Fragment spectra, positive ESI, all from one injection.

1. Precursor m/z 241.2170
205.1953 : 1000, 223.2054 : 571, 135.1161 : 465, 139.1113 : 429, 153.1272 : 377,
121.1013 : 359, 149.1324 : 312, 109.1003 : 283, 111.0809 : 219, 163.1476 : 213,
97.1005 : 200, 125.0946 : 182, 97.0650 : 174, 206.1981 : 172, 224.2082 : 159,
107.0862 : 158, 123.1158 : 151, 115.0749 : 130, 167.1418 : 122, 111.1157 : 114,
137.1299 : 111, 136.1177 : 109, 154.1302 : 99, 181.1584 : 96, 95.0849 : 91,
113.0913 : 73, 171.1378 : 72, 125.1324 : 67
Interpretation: Ion C15H29O2+, likely [M+H]+ of C15H28O2; structure open. Confidence 0.90. Retention time: 6.8 min.
Peak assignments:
  95.0849 = C7H11+ (loss of C8H18O2)
  97.0650 = C6H9O+ (loss of C9H20O)
  97.1005 = C7H13+ (loss of C8H16O2)
  107.0862 = C8H11+ (loss of C7H18O2)
  109.1003 = C8H13+ (loss of C7H16O2)
  111.0809 = C7H11O+ (loss of C8H18O)
  111.1157 = C8H15+ (loss of C7H14O2)
  115.0749 = C6H11O2+ (loss of C9H18)
  121.1013 = C9H13+ (loss of C6H16O2)
  123.1158 = C9H15+ (loss of C6H14O2)
  125.0946 = C8H13O+ (loss of C7H16O)
  125.1324 = C9H17+ (loss of C6H12O2)
  137.1299 = C10H17+ (loss of C5H12O2)
  139.1113 = C9H15O+ (loss of C6H14O)
  153.1272 = C10H17O+ (loss of C5H12O)
  163.1476 = C12H19+ (loss of C3H10O2)
  167.1418 = C11H19O+ (loss of C4H10O)
  171.1378 = C10H19O2+ (loss of C5H10)
  181.1584 = C12H21O+ (loss of C3H8O)
  205.1953 = C15H25+ (loss of 2 H2O)
  223.2054 = C15H27O+ (loss of H2O)

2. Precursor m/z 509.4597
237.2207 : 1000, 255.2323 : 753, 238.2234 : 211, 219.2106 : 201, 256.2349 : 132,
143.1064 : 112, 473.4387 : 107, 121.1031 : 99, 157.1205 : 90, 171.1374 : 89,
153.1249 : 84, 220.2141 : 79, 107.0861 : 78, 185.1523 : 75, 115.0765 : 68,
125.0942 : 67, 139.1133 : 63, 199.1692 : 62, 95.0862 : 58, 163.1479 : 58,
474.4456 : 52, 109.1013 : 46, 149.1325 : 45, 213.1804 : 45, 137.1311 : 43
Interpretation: The ion is C32H61O4+. Confidence 1.00. Retention time: 7.1 min.
Peak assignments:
  95.0862 = C7H11+
  107.0861 = C8H11+
  109.1013 = C8H13+
  115.0765 = C6H11O2+
  125.0942 = C8H13O+
  137.1311 = C10H17+
  143.1064 = C8H15O2+
  149.1325 = C11H17+
  153.1249 = C10H17O+
  157.1205 = C9H17O2+
  163.1479 = C12H19+
  171.1374 = C10H19O2+
  185.1523 = C11H21O2+
  199.1692 = C12H23O2+
  219.2106 = C16H27+
  237.2207 = C16H29O+
  255.2323 = C16H31O2+

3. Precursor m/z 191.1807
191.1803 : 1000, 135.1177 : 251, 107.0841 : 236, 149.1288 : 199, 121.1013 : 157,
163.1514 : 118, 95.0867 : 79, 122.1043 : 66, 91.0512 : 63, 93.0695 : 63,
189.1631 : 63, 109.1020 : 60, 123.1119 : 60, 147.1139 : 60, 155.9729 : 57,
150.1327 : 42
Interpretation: The ion is C14H23+. Confidence 1.00. Retention time: 6.5 min.
Peak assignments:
  93.0695 = C7H9+ (loss of C7H14)
  95.0867 = C7H11+ (loss of C7H12)
  107.0841 = C8H11+ (loss of C6H12)
  109.1020 = C8H13+ (loss of C6H10)
  121.1013 = C9H13+ (loss of C5H10)
  135.1177 = C10H15+ (loss of C4H8)
  191.1803 = precursor

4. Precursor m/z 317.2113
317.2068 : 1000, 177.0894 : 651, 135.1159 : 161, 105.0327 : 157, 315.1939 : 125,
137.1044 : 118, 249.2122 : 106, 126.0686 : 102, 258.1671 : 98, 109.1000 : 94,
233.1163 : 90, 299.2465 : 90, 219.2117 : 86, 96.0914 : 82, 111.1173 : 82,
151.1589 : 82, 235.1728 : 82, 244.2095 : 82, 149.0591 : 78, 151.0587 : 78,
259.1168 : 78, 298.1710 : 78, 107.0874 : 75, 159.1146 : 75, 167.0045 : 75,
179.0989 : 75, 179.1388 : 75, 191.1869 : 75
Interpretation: The ion is C18H30NaO3+. Another ion of the same compound would help confirm this. Confidence 0.93. Retention time: 6.0 min.
Peak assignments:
  105.0327 = C7H5O+
  111.1173 = C8H15+
  135.1159 = C10H15+ (loss of C8H15NaO3)
  149.0591 = C9H9O2+ (loss of C9H21NaO)
  179.1388 = C10H20NaO+ (loss of C8H10O2)
  219.2117 = C16H27+ (loss of C2H3NaO3)
  233.1163 = C12H18NaO3+ (loss of C6H12)
  317.2068 = precursor

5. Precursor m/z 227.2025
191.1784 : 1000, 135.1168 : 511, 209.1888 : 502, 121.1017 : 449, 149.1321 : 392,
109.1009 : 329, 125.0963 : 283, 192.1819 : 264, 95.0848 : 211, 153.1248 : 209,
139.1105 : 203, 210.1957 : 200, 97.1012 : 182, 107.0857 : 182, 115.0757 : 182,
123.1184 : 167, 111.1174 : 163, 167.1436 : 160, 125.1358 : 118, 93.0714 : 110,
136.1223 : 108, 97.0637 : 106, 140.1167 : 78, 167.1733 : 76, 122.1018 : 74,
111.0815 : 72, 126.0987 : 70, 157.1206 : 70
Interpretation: The ion is C14H27O2+. Confidence 0.92. Retention time: 6.5 min.
Peak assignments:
  95.0848 = C7H11+ (loss of C7H16O2)
  97.0637 = C6H9O+ (loss of C8H18O)
  97.1012 = C7H13+ (loss of C7H14O2)
  107.0857 = C8H11+ (loss of C6H16O2)
  109.1009 = C8H13+ (loss of C6H14O2)
  111.0815 = C7H11O+ (loss of C7H16O)
  111.1174 = C8H15+ (loss of C6H12O2)
  115.0757 = C6H11O2+ (loss of C8H16)
  121.1017 = C9H13+ (loss of C5H14O2)
  125.0963 = C8H13O+ (loss of C6H14O)
  139.1105 = C9H15O+ (loss of C5H12O)
  149.1321 = C11H17+ (loss of C3H10O2)
  153.1248 = C10H17O+ (loss of C4H10O)
  157.1206 = C9H17O2+ (loss of C5H10)
  167.1436 = C11H19O+ (loss of C3H8O)
  191.1784 = C14H23+ (loss of 2 H2O)
  209.1888 = C14H25O+ (loss of H2O)

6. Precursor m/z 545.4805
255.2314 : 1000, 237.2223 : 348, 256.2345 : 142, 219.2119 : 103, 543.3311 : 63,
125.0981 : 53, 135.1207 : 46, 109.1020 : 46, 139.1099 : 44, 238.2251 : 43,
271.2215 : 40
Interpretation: The ion is C32H65O6+. Confidence 0.99. Retention time: 5.8 min.
Peak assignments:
  109.1020 = C8H13+
  139.1099 = C9H15O+
  219.2119 = C16H27+
  237.2223 = C16H29O+
  255.2314 = C16H31O2+

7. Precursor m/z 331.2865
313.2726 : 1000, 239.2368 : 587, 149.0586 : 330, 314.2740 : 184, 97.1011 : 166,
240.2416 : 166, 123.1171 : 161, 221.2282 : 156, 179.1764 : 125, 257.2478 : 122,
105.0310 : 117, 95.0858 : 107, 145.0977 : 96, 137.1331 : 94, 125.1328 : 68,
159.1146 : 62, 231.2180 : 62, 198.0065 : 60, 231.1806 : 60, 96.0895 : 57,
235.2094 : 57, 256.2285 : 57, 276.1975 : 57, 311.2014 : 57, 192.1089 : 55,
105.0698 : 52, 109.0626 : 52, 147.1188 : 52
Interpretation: The ion is C19H39O4+. Confidence 0.91. Retention time: 7.1 min.
Peak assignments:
  95.0858 = C7H11+
  97.1011 = C7H13+
  105.0698 = C8H9+
  109.0626 = C7H9O+
  123.1171 = C9H15+
  125.1328 = C9H17+
  137.1331 = C10H17+ (loss of C9H22O4)
  159.1146 = C12H15+ (loss of C7H24O4)
  179.1764 = C13H23+ (loss of C6H16O4)
  239.2368 = C16H31O+ (loss of C3H8O3)
  257.2478 = C16H33O2+ (loss of C3H6O2)
  313.2726 = C19H37O3+ (loss of H2O)

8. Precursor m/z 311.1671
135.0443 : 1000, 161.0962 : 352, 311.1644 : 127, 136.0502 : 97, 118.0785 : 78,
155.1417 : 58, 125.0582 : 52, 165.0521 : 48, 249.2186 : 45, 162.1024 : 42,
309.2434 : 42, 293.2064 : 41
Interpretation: C20H22O3, seen as [M+H]+; assigned to Avobenzone, COc1ccc(C(=O)CC(=O)c2ccc(C(C)(C)C)cc2)cc1. Class: Linear 1,3-diarylpropanoids. Confidence 0.94. Retention time: 6.0 min.
Peak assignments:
  125.0582 = C7H9O2+ (loss of C13H14O)
  135.0443 = C8H7O2+ methylenedioxybenzyl or methoxybenzoyl
  161.0962 = C11H13O+ from *C(=O)c1ccc(C(C)(C)C)cc1
  165.0521 = C9H9O3+ (loss of C11H14)
  311.1644 = precursor
Candidates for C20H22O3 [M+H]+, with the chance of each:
  Avobenzone, COc1ccc(C(=O)CC(=O)c2ccc(C(C)(C)C)cc2)cc1, p=0.94
  none of these, p=0.06

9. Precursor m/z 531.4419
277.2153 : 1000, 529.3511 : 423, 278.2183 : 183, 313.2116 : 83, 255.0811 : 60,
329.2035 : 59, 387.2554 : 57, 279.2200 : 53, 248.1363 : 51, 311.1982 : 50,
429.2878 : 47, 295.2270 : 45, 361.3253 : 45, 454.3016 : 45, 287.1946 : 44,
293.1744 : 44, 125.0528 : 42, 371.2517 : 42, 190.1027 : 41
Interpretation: The ion is C32H60NaO4+. Another ion of the same compound would help confirm this. Confidence 0.98. Retention time: 7.1 min.
Peak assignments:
  287.1946 = C17H28NaO2+
  295.2270 = C18H31O3+
  361.3253 = C21H45O4+ (loss of C11H15Na)

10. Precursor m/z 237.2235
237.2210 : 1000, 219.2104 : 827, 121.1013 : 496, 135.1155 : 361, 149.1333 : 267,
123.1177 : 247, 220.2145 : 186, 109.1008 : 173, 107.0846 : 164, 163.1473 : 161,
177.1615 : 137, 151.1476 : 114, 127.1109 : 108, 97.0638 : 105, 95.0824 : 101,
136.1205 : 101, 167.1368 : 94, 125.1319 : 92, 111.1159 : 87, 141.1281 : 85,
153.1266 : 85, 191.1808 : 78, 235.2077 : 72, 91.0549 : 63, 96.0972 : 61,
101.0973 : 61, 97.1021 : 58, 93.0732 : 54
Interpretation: The ion is C16H29O+. Confidence 1.00. Retention time: 7.2 min.
Peak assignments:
  91.0549 = C7H7+ (loss of C9H22O)
  97.0638 = C6H9O+ (loss of C10H20)
  97.1021 = C7H13+ (loss of C9H16O)
  101.0973 = C6H13O+ (loss of C10H16)
  107.0846 = C8H11+ (loss of C8H18O)
  109.1008 = C8H13+ (loss of C8H16O)
  111.1159 = C8H15+ (loss of C8H14O)
  121.1013 = C9H13+ (loss of C7H16O)
  123.1177 = C9H15+ (loss of C7H14O)
  125.1319 = C9H17+ (loss of C7H12O)
  127.1109 = C8H15O+ (loss of C8H14)
  135.1155 = C10H15+ (loss of C6H14O)
  141.1281 = C9H17O+ (loss of C7H12)
  149.1333 = C11H17+ (loss of C5H12O)
  151.1476 = C11H19+ (loss of C5H10O)
  153.1266 = C10H17O+ (loss of C6H12)
  163.1473 = C12H19+ (loss of C4H10O)
  177.1615 = C13H21+ (loss of C3H8O)
  219.2104 = C16H27+ (loss of H2O)
  237.2210 = precursor

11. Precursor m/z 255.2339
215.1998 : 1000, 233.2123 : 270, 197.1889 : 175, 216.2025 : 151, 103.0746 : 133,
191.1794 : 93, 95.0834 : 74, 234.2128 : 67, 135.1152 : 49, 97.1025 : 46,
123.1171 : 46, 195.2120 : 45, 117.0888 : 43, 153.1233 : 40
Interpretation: The ion is C16H31O2+. Confidence 0.99. Retention time: 6.6 min.
Peak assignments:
  95.0834 = C7H11+ (loss of C9H20O2)
  97.1025 = C7H13+ (loss of C9H18O2)
  103.0746 = C5H11O2+ (loss of C11H20)
  117.0888 = C6H13O2+ (loss of C10H18)
  123.1171 = C9H15+ (loss of C7H16O2)
  135.1152 = C10H15+ (loss of C6H16O2)
  191.1794 = C14H23+ (loss of C2H8O2)
  195.2120 = C14H27+ (loss of C2H4O2)
  197.1889 = C13H25O+ (loss of C3H6O)
  215.1998 = C13H27O2+ (loss of C3H4)

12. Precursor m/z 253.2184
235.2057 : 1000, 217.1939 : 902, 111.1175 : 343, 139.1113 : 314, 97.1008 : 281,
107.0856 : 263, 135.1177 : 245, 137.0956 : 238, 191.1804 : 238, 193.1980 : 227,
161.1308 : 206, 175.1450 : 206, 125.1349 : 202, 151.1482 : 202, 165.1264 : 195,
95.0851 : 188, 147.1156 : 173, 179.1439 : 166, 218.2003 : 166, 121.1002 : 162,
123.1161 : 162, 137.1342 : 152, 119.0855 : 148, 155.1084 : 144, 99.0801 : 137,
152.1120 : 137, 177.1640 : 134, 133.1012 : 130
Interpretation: The ion is C16H29O2+. Confidence 0.99. Retention time: 5.6 min.
Peak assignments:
  95.0851 = C7H11+ (loss of C9H18O2)
  97.1008 = C7H13+ (loss of C9H16O2)
  99.0801 = C6H11O+ (loss of C10H18O)
  107.0856 = C8H11+ (loss of C8H18O2)
  111.1175 = C8H15+ (loss of C8H14O2)
  119.0855 = C9H11+ (loss of C7H18O2)
  121.1002 = C9H13+ (loss of C7H16O2)
  123.1161 = C9H15+ (loss of C7H14O2)
  133.1012 = C10H13+ (loss of C6H16O2)
  135.1177 = C10H15+ (loss of C6H14O2)
  137.0956 = C9H13O+ (loss of C7H16O)
  139.1113 = C9H15O+ (loss of C7H14O)
  151.1482 = C11H19+ (loss of C5H10O2)
  165.1264 = C11H17O+ (loss of C5H12O)
  177.1640 = C13H21+ (loss of C3H8O2)
  179.1439 = C12H19O+ (loss of C4H10O)
  191.1804 = C14H23+ (loss of C2H6O2)
  217.1939 = C16H25+ (loss of 2 H2O)
  235.2057 = C16H27O+ (loss of H2O)

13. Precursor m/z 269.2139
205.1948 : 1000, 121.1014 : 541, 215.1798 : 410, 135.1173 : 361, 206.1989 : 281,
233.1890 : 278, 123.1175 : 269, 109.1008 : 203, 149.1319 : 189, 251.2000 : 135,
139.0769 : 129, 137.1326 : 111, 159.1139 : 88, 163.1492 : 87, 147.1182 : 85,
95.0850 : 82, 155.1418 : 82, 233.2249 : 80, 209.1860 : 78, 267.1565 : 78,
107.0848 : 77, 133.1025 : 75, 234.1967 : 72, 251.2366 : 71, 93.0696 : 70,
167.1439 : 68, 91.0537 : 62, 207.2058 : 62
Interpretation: The ion is C16H29O3+. Confidence 0.98. Retention time: 6.0 min.
Peak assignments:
  91.0537 = C7H7+ (loss of C9H22O3)
  93.0696 = C7H9+ (loss of C9H20O3)
  95.0850 = C7H11+ (loss of C9H18O3)
  107.0848 = C8H11+ (loss of C8H18O3)
  109.1008 = C8H13+ (loss of C8H16O3)
  121.1014 = C9H13+ (loss of C7H16O3)
  123.1175 = C9H15+ (loss of C7H14O3)
  135.1173 = C10H15+ (loss of C6H14O3)
  137.1326 = C10H17+ (loss of C6H12O3)
  149.1319 = C11H17+ (loss of C5H12O3)
  155.1418 = C10H19O+ (loss of C6H10O2)
  167.1439 = C11H19O+ (loss of C5H10O2)
  205.1948 = C15H25+ (loss of CH2O2 + H2O)
  215.1798 = C16H23+ (loss of 3 H2O)
  233.1890 = C16H25O+ (loss of 2 H2O)
  251.2000 = C16H27O2+ (loss of H2O)

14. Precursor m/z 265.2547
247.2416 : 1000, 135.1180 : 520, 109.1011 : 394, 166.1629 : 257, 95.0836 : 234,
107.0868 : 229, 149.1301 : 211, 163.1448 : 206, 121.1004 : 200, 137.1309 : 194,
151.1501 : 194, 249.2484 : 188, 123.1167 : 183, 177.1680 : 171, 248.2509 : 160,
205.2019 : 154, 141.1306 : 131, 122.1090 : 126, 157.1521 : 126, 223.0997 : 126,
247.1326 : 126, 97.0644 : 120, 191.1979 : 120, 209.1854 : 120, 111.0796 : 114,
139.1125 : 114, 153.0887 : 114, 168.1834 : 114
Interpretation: The ion is C18H33O+. Confidence 1.00. Retention time: 7.8 min.
Peak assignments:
  95.0836 = C7H11+ (loss of C11H22O)
  97.0644 = C6H9O+ (loss of C12H24)
  107.0868 = C8H11+ (loss of C10H22O)
  109.1011 = C8H13+ (loss of C10H20O)
  111.0796 = C7H11O+ (loss of C11H22)
  121.1004 = C9H13+ (loss of C9H20O)
  123.1167 = C9H15+ (loss of C9H18O)
  135.1180 = C10H15+ (loss of C8H18O)
  137.1309 = C10H17+ (loss of C8H16O)
  139.1125 = C9H15O+ (loss of C9H18)
  149.1301 = C11H17+ (loss of C7H16O)
  247.2416 = C18H31+ (loss of H2O)

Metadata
Species: Homo sapiens
Mass spectrometer: maXis
Material: skin swab
Project: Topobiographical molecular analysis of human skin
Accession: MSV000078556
